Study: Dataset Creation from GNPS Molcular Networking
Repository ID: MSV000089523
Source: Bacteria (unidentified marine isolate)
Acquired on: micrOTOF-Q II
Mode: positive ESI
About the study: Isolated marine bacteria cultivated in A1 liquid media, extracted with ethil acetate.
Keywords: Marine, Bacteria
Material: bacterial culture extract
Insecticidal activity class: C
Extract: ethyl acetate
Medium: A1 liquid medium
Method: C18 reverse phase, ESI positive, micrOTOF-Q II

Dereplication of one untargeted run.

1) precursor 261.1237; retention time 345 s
91.0482|13, 96.0408|3, 98.0560|13, 103.0508|8, 107.0485|100 [C7H7O+ (C7H10N2O2 lost)], 108.0513|10, 113.0708|6 [C5H9N2O+ (C9H8O2 lost)], 119.0484|10 [C8H7O+ (C6H10N2O2 lost)], 120.0758|8, 126.0393|3, 130.0608|2, 136.0742|15 [C8H10NO+ (C6H7NO2 lost)], 155.0782|5, 261.1254|35
Which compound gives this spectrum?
Tentative: cyclo(tyrosyl-prolyl) (C14H16N2O3, [M+H]+), O=C1C(Cc2ccc(O)cc2)N=C(O)C2CCCN12, or a close isomer. Compound class: Organic acids and derivatives > Carboxylic acids and derivatives.

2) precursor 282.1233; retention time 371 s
115.0564|4, 182.0791|3, 237.0985|2, 265.0947|100 [C16H13N2O2+ (NH3 lost)], 266.0989|31, 267.1013|3, 282.1211|14 [C16H16N3O2+ (precursor)]
What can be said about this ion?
Ion formula C16H16N3O2+; adduct and structure open.

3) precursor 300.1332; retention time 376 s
115.0473|4, 154.0611|3, 182.0861|7, 209.1057|3 [C14H13N2+ (C2H5NO3 lost)], 255.1116|81 [C15H15N2O2+ (CH3NO lost)], 256.1149|17, 257.1087|3, 265.0960|13 [C16H13N2O2+ (H2O + NH3 lost)], 266.1106|5, 270.1307|5, 282.1130|7, 283.1071|73 [C16H15N2O3+ (NH3 lost)], 284.1083|14, 300.1323|100 [C16H18N3O3+ (precursor)]
Best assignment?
C16H18N3O3+; most likely C16H17N3O3 as [M+H]+. No structure assigned.

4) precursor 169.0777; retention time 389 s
89.0336|5, 113.0383|3, 114.0459|5, 115.0526|100 [C9H7+ (C2H2N2 lost)], 116.0543|19, 117.0527|2, 140.0477|6 [C10H6N+ (CH3N lost)], 141.0537|6, 142.0611|3, 169.0760|16 [C11H9N2+ (precursor)]
Annotation?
C11H9N2+; most likely C11H8N2 as [M+H]+. No structure assigned. Likely class: Indoles and derivatives.
Possible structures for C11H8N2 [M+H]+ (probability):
  Norharman, c1ccc2c(c1)[nH]c1cnccc12, p=0.06
  Carboline, c1ccc2c(c1)[nH]c1ncccc12, p=0.05
  not listed, p=0.89

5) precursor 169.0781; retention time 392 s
89.0323|3, 113.0360|4, 114.0428|8, 115.0527|100 [C9H7+ (C2H2N2 lost)], 116.0545|18, 117.0545|3, 140.0468|6, 141.0551|5, 169.0775|15
Identity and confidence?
C11H9N2+; most likely C11H8N2 as [M+H]+. No structure assigned. Likely class: Indoles and derivatives.
Possible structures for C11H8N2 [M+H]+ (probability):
  Norharman, c1ccc2c(c1)[nH]c1cnccc12, p=0.06
  Carboline, c1ccc2c(c1)[nH]c1ncccc12, p=0.05
  not listed, p=0.89

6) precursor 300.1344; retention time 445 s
103.0525|8 [C8H7+ (C8H11N3O3 lost)], 104.0472|5 [C7H6N+ (C9H12N2O3 lost)], 113.0727|6, 120.0741|5, 130.0628|54 [C9H8N+ (C7H10N2O3 lost)], 131.0640|6, 132.0425|11 [C8H6NO+ (C8H12N2O2 lost)], 146.0560|6 [C4H8N3O3+ (C12H10 lost)], 157.0730|7, 167.0681|5, 282.1219|100 [C16H16N3O2+ (H2O lost)], 283.1115|78, 284.1113|12, 300.1322|49 [C16H18N3O3+ (precursor)]
Annotation?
C16H18N3O3+; most likely C16H17N3O3 as [M+H]+. No structure assigned.
Possible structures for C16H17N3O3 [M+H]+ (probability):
  O=C1C2CC3(O)c4ccccc4NC3N2C(=O)C2CCCN12, p=0.48
  not listed, p=0.52

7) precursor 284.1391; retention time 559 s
103.0514|18 [C3H7N2O2+ (C13H11N lost)], 115.0586|2, 130.0636|100 [C9H8N+ (C7H10N2O2 lost)], 131.0663|11, 132.0772|5 [C4H10N3O2+ (C12H8 lost)], 267.1119|4, 284.1360|9 [C16H18N3O2+ (precursor)]
Identity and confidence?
Ion formula C16H18N3O2+; adduct and structure open.

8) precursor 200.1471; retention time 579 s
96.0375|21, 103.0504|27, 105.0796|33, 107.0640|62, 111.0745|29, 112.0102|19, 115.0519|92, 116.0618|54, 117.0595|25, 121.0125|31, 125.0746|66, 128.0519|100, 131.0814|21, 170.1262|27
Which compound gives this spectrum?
Unassigned.

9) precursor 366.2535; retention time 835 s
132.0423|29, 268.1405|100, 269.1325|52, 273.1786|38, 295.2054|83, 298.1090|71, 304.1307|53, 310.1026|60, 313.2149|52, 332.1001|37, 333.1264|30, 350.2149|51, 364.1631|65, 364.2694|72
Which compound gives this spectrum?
Not annotated.

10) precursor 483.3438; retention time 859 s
105.0684|5 [C8H9+], 107.0774|3, 133.0967|3, 319.2420|4 [C24H31+ (C2H16N2O6 lost)], 337.2526|25 [C24H33O+ (C2H14N2O5 lost)], 338.2541|5, 412.2844|100 [C26H38NO3+ (H9NO3 lost)], 413.2870|25, 414.2887|5, 430.2948|55 [C26H40NO4+ (2 H2O + NH3 lost)], 431.2977|9, 448.3010|15 [C26H42NO5+ (H2O + NH3 lost)], 449.3116|3, 466.3100|10 [C26H44NO6+ (NH3 lost)]
Best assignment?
Ion formula C26H47N2O6+; adduct and structure open. Likely class: Steroids and steroid derivatives.

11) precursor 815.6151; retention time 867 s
319.2365|17 [C19H31N2O2+], 320.2440|10, 337.2512|39 [C24H33O+], 338.2554|22, 354.2766|61 [C24H36NO+], 355.2785|41 [C21H39O4+], 372.2885|31 [C24H38NO2+], 373.2914|21, 390.3019|16, 391.3025|14 [C21H43O6+], 408.3096|100 [C24H42NO4+], 409.3130|67, 410.3159|12, 815.6132|11 [C48H83N2O8+ (precursor)]
Which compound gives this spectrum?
Ion formula C48H83N2O8+; adduct and structure open.

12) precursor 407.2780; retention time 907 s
105.0661|7, 271.1698|5, 307.2405|22 [C23H31+ (CH8O5 lost)], 308.2426|6, 325.2574|7, 335.2365|20 [C24H31O+ (H8O4 lost)], 336.2385|6, 353.2465|100 [C24H33O2+ (3 H2O lost)], 354.2488|19, 371.2549|28 [C24H35O3+ (2 H2O lost)], 372.2652|9, 389.2677|12 [C24H37O4+ (H2O lost)], 390.2671|6, 407.2837|5
What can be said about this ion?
Ion formula C24H39O5+; adduct and structure open. Likely class: Steroids and steroid derivatives.

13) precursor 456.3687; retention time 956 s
91.0471|2, 105.0668|6, 107.0824|3, 119.0835|3, 323.2750|5 [C24H35+ (C2H15NO5 lost)], 349.2888|7, 367.2955|14 [C26H39O+ (H11NO4 lost)], 368.3007|4, 385.3090|100 [C26H41O2+ (H9NO3 lost)], 386.3102|25, 387.3143|5, 403.3200|37 [C26H43O3+ (2 H2O + NH3 lost)], 404.3146|11 [C25H42NO3+ (CH8O2 lost)], 405.3228|2
Which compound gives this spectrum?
C26H50NO5+; most likely C26H46O5 as [M+NH4]+. No structure assigned. Likely class: Steroids and steroid derivatives.
Possible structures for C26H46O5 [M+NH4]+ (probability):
  CC(O)C(O)CCC(C)C1CCC2C3C(O)CC4CC(O)CCC4(C)C3CC(O)C12C, p=0.11
  CC(CCC(O)CCO)C1CCC2C3C(O)CC4CC(O)CCC4(C)C3CC(O)C12C, p=0.06
  not listed, p=0.83

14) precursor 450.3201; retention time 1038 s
95.0822|4, 105.0685|9 [C8H9+], 107.0837|9 [C8H11+], 109.0985|5, 119.0835|7 [C9H11+], 121.0990|4 [C9H13+], 133.0996|6 [C10H13+], 321.2565|9 [C24H33+ (C2H11NO5 lost)], 339.2675|22 [C24H35O+ (C2H9NO4 lost)], 340.2710|5, 414.3003|100 [C26H40NO3+ (2 H2O lost)], 415.3021|30, 416.3032|5, 432.3055|3
What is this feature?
Ion formula C26H44NO5+; adduct and structure open. Likely class: Steroids and steroid derivatives.

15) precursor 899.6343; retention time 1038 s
321.2553|8, 322.2562|8 [C16H36NO5+], 339.2648|10, 340.2739|14, 414.2987|67 [C26H40NO3+], 415.3040|71, 416.3041|32, 432.3055|19, 433.3152|18, 434.3193|9, 450.3186|85, 451.3230|100, 452.3259|45, 453.3172|7
What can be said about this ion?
Ion formula C52H87N2O10+; adduct and structure open. Likely class: Steroids and steroid derivatives.

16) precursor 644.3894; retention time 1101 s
97.0246|7, 109.1005|8 [C8H13+], 123.1173|5 [C9H15+], 285.2451|61, 286.2475|14, 303.2545|100, 304.2503|32 [C16H34NO4+], 312.1342|6, 333.1646|9, 349.1778|4 [C23H25O3+], 373.1938|4, 609.3264|5, 641.3921|5, 642.3480|7
What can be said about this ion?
Ion formula C29H58NO14+; adduct and structure open. Likely class: Glycerolipids.

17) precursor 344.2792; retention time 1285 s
91.0482|15, 95.0821|15, 107.0830|23, 108.0866|6, 109.1048|10, 111.1128|7, 121.0987|8 [C9H13+], 123.1045|6, 135.1166|7 [C10H15+], 280.2622|6 [C18H34NO+ (CH2O2 + H2O lost)], 298.3078|7, 326.2650|100 [C19H36NO3+ (H2O lost)], 327.2730|30, 342.3128|33
Identity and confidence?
Ion formula C19H38NO4+; adduct and structure open.

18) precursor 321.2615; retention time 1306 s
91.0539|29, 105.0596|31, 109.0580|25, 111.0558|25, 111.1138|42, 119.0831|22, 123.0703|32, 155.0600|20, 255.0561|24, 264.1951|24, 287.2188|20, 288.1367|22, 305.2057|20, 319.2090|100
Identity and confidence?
Not annotated.

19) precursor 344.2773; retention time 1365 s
91.0495|3, 93.0661|3, 95.0813|12, 97.0633|6 [C6H9O+], 107.0832|7 [C8H11+], 109.0990|6 [C8H13+], 111.1115|4, 121.0996|8 [C9H13+], 135.1164|5 [C10H15+], 251.2279|2, 280.2613|5 [C18H34NO+ (CH2O2 + H2O lost)], 308.2598|3, 326.2670|100 [C19H36NO3+ (H2O lost)], 327.2696|23
What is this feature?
Ion formula C19H38NO4+; adduct and structure open.

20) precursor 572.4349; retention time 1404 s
133.0861|10 [C6H13O3+], 265.1626|5 [C12H25O6+], 273.2382|14 [C16H33O3+], 283.1704|5, 309.1875|7 [C14H29O7+], 327.1920|5, 415.2508|29 [C18H39O10+ (C10H23N lost)], 416.2502|4 [C17H38NO10+ (C11H24 lost)], 423.3311|5 [C22H47O7+ (C6H15NO3 lost)], 511.3791|6 [C26H55O9+ (C2H7NO lost)], 555.4066|100 [C28H59O10+ (NH3 lost)], 556.4064|34 [C27H58NO10+ (CH4 lost)], 557.4128|9, 572.4321|65
Annotation?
Ion formula C28H62NO10+; adduct and structure open. Likely class: Organooxygen compounds.
